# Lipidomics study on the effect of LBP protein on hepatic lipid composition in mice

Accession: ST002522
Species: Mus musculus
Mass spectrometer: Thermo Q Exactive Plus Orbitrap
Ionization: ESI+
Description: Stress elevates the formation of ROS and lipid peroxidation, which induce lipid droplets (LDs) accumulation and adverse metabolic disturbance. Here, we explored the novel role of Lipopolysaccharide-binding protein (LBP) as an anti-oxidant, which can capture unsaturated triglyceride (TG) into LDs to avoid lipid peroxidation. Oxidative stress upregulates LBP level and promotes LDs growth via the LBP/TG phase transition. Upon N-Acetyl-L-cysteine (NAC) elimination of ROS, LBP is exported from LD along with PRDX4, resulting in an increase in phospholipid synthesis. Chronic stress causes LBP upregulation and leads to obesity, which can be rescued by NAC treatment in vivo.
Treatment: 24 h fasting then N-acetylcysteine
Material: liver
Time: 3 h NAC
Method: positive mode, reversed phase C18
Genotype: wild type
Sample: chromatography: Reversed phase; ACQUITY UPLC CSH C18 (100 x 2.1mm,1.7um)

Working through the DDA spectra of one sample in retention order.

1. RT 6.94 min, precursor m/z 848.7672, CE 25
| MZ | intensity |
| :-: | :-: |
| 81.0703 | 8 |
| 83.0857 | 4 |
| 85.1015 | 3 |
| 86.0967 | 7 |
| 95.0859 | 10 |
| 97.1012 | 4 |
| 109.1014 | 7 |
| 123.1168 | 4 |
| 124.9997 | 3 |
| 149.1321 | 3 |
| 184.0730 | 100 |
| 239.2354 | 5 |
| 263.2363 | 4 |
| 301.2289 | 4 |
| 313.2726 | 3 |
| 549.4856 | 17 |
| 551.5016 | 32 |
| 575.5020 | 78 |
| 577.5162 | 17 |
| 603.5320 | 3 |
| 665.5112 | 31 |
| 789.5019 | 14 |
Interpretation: Level 3: TG 50:2 | C53H98O6 | [M+NH4]+.

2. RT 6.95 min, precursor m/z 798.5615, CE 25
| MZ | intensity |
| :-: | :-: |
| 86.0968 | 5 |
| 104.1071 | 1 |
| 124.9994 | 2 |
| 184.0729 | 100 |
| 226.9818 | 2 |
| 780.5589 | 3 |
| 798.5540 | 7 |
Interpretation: Lipid PC 36:4;O (C44H80NO9P, [M+H]+); chains and positions are not fixed. Estimated probability 0.98.

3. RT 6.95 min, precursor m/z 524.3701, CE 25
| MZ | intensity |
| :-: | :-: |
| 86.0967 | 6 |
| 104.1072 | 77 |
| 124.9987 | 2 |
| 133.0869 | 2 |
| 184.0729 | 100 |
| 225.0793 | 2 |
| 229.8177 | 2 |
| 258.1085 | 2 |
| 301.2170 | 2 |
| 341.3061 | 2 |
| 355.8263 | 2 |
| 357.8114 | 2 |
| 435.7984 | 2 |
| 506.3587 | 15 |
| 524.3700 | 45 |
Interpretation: [M+H]+ of LPC 18:0, C26H54NO7P (rule-based lipid annotation).

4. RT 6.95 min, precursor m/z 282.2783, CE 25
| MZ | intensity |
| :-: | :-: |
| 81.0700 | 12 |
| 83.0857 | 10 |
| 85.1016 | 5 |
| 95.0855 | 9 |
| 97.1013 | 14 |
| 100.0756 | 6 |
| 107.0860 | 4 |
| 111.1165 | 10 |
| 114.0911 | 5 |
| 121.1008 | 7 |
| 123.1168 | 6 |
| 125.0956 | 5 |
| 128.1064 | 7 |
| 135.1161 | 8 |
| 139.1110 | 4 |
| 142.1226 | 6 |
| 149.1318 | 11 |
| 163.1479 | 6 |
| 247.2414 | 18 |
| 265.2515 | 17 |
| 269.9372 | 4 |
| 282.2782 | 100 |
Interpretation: The ion is C18H36NO+. May be an in-source fragment. Estimated probability 1.00.

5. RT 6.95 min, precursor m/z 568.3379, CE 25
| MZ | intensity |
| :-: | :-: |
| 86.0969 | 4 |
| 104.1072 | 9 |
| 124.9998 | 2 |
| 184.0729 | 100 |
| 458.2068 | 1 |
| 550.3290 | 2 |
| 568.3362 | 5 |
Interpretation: [M+H]+ of LPC 22:6, C30H50NO7P (rule-based lipid annotation).

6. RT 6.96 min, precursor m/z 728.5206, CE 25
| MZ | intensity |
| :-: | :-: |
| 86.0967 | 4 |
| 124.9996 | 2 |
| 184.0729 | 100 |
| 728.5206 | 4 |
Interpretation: Lipid PC 32:3 (C40H74NO8P, [M+H]+); chains and positions are not fixed. Estimated probability 0.97.

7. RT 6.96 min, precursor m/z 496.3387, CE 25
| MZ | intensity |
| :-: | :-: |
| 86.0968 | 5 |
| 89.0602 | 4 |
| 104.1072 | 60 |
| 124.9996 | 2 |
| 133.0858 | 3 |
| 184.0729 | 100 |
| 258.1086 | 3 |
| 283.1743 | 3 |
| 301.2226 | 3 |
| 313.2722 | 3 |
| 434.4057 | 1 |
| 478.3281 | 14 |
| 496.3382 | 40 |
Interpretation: LPC 16:0, C24H50NO7P, [M+H]+; lysophosphatidylcholine by its class-specific fragments.

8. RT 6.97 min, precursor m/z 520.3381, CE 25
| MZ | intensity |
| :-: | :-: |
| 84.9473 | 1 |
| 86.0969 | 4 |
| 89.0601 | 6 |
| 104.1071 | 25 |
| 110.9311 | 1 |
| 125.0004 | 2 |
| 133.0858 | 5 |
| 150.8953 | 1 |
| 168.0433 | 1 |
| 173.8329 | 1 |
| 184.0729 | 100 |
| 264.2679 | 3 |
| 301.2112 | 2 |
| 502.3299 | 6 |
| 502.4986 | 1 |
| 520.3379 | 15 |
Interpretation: LPC 18:2, C26H50NO7P, [M+H]+; lysophosphatidylcholine by its class-specific fragments.

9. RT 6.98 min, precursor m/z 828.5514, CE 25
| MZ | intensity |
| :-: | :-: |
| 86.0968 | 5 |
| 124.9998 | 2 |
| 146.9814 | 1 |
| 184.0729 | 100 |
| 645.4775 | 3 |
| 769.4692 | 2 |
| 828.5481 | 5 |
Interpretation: Level 3: PC 40:9 | C48H78NO8P | [M+H]+.

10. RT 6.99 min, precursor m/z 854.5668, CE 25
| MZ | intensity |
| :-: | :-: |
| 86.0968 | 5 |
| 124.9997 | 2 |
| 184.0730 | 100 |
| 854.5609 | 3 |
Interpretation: Lipid PC 42:10 (C50H80NO8P, [M+H]+); chains and positions are not fixed. Estimated probability 0.98.

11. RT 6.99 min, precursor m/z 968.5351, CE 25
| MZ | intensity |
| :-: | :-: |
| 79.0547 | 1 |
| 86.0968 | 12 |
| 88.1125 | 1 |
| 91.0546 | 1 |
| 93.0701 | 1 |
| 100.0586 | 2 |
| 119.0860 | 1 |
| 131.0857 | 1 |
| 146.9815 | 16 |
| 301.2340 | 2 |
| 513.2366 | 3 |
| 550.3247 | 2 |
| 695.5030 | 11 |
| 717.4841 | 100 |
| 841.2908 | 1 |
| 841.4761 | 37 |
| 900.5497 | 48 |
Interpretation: Not annotated.

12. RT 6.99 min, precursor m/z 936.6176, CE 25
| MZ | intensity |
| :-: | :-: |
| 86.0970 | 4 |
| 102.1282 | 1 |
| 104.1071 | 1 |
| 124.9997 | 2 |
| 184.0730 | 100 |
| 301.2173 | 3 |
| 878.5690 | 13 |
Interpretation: Unassigned.
